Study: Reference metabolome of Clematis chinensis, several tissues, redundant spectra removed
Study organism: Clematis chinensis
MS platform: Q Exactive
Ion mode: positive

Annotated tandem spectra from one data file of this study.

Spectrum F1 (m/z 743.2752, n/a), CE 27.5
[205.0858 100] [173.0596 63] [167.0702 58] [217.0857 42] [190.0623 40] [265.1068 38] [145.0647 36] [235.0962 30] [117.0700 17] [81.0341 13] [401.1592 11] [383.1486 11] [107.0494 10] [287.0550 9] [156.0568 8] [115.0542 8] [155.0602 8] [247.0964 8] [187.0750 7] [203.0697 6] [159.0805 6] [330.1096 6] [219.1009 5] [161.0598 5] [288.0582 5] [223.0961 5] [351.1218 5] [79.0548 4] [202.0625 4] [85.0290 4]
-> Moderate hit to Eleutheroside E, c1(C2OCC3C(c4cc(OC)c(OC5OC(CO)C(O)C(O)C5O)c(OC)c4)OCC23)cc(OC)c(OC2OC(CO)C(O)C(O)C2O)c(OC)c1; C34H46O18 as [M+H]+. The formula is firmer than the structure. Compound class: Lignans, neolignans and related compounds > Lignan glycosides.
Peak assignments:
  383.1486 C22H23O6+
  265.1068 C14H17O5+
  235.0962 C13H15O4+
  223.0961 C12H15O4+
  217.0857 C13H13O3+
  205.0858 C12H13O3+
  203.0697 C12H11O3+
  190.0623 C11H10O3+•
  187.0750 C12H11O2+
  173.0596 C11H9O2+
  167.0702 C9H11O3+
  159.0805 C11H11O+
  145.0647 C10H9O+
  117.0700 C9H9+
  85.0290 C4H5O2+
  81.0341 C5H5O+

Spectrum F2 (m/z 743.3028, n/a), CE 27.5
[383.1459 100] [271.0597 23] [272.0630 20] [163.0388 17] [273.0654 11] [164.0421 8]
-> Not annotated.

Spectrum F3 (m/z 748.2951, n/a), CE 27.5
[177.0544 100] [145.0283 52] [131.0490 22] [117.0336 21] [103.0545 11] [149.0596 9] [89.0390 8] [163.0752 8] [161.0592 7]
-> Likely formula C40H42O13 ([M+NH4]+, ion C40H46NO13+).
Peak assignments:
  177.0544 C10H9O3+
  163.0752 C10H11O2+
  161.0592 C10H9O2+
  149.0596 C9H9O2+
  145.0283 C9H5O2+
  131.0490 C9H7O+
  117.0336 C8H5O+
  103.0545 C8H7+
  89.0390 C7H5+
Candidates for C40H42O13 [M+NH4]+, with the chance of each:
  Erythro-carolignan E, COc1cc(C=CC(=O)OCCCc2ccc(OC(COC(=O)C=Cc3ccc(O)c(OC)c3)C(O)c3ccc(O)c(OC)c3)c(OC)c2)ccc1O 0.49
  COc1ccc(C(O)C(COC(=O)C=Cc2ccc(O)c(OC)c2)Oc2ccc(CCCOC(=O)C=Cc3ccc(O)c(OC)c3)cc2OC)cc1O 0.04
  not listed 0.47

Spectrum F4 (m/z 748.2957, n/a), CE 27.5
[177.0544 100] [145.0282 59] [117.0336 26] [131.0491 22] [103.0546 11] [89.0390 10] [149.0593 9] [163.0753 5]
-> Likely formula C40H42O13 ([M+NH4]+, ion C40H46NO13+).
Peak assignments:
  177.0544 C10H9O3+
  163.0753 C10H11O2+
  149.0593 C9H9O2+
  145.0282 C9H5O2+
  131.0491 C9H7O+
  117.0336 C8H5O+
  103.0546 C8H7+
  89.0390 C7H5+
Candidates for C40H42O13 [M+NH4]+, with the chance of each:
  Erythro-carolignan E, COc1cc(C=CC(=O)OCCCc2ccc(OC(COC(=O)C=Cc3ccc(O)c(OC)c3)C(O)c3ccc(O)c(OC)c3)c(OC)c2)ccc1O 0.49
  COc1ccc(C(O)C(COC(=O)C=Cc2ccc(O)c(OC)c2)Oc2ccc(CCCOC(=O)C=Cc3ccc(O)c(OC)c3)cc2OC)cc1O 0.04
  not listed 0.47

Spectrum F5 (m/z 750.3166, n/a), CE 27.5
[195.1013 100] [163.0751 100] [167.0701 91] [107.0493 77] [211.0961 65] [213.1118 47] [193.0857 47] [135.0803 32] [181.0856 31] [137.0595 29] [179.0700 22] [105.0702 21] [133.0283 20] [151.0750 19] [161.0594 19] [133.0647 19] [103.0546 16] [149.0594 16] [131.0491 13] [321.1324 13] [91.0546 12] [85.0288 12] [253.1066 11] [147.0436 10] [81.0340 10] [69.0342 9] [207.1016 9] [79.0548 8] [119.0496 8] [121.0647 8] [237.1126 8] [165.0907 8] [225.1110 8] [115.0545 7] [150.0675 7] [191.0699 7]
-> Likely formula C33H48O18 ([M+NH4]+, ion C33H52NO18+).
Peak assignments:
  321.1324 C17H21O6+
  253.1066 C13H17O5+
  237.1126 C13H17O4+
  213.1118 C11H17O4+
  211.0961 C11H15O4+
  207.1016 C12H15O3+
  195.1013 C11H15O3+
  193.0857 C11H13O3+
  191.0699 C11H11O3+
  181.0856 C10H13O3+
  179.0700 C10H11O3+
  167.0701 C9H11O3+
  165.0907 C10H13O2+
  163.0751 C10H11O2+
  161.0594 C10H9O2+
  151.0750 C9H11O2+
  149.0594 C9H9O2+
  147.0436 C9H7O2+
  137.0595 C8H9O2+
  135.0803 C9H11O+
  133.0647 C9H9O+
  133.0283 C8H5O2+
  131.0491 C9H7O+
  121.0647 C8H9O+
  119.0496 C8H7O+
  115.0545 C9H7+
  107.0493 C7H7O+
  105.0702 C8H9+
  103.0546 C8H7+
  91.0546 C7H7+
  85.0288 C4H5O2+
  81.0340 C5H5O+
  79.0548 C6H7+
  69.0342 C4H5O+

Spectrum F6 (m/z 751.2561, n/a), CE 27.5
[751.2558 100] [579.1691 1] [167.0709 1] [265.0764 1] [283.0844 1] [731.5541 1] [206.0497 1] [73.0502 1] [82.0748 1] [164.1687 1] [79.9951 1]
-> No annotation.

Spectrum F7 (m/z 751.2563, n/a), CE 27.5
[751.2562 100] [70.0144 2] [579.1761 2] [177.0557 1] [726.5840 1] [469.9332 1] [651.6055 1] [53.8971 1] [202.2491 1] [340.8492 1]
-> No confident match or formula.

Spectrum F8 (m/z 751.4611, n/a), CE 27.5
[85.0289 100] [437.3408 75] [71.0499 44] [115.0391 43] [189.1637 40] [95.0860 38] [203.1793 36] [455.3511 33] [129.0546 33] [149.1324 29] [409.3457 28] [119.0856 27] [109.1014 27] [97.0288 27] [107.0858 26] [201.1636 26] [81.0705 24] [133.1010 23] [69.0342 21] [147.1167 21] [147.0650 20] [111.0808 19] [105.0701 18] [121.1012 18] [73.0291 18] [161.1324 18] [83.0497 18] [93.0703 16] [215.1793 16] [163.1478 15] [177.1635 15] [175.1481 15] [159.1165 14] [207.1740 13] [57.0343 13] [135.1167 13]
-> [M+H]+ of alpha-Hederin (C41H66O12); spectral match. CC1OC(OC2C(OC3CCC4(C)C(CCC5(C)C4CC=C4C6CC(C)(C)CCC6(C(=O)O)CCC45C)C3(C)CO)OCC(O)C2O)C(O)C(O)C1O The isomer Pulchinenoside A (C=C(C)C1CCC2(C(=O)O)CCC3(C)C(CCC4C5(C)CCC(OC6OCC(O)C(O)C6OC6OC(C)C(O)C(O)C6O)C(C)(CO)C5CCC43C)C12) fits about as well. Compound class: Lipids and lipid-like molecules / Prenol lipids.
Peak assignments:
  455.3511 C30H47O3+
  437.3408 C30H45O2+
  409.3457 C29H45O+
  215.1793 C16H23+
  207.1740 C14H23O+
  203.1793 C15H23+
  201.1636 C15H21+
  189.1637 C14H21+
  177.1635 C13H21+
  175.1481 C13H19+
  163.1478 C12H19+
  161.1324 C12H17+
  159.1165 C12H15+
  149.1324 C11H17+
  147.1167 C11H15+
  147.0650 C6H11O4+
  135.1167 C10H15+
  133.1010 C10H13+
  129.0546 C6H9O3+
  121.1012 C9H13+
  119.0856 C9H11+
  115.0391 C5H7O3+
  111.0808 C7H11O+
  109.1014 C8H13+
  107.0858 C8H11+
  105.0701 C8H9+
  97.0288 C5H5O2+
  95.0860 C7H11+
  93.0703 C7H9+
  85.0289 C4H5O2+
  83.0497 C5H7O+
  81.0705 C6H9+
  71.0499 C4H7O+
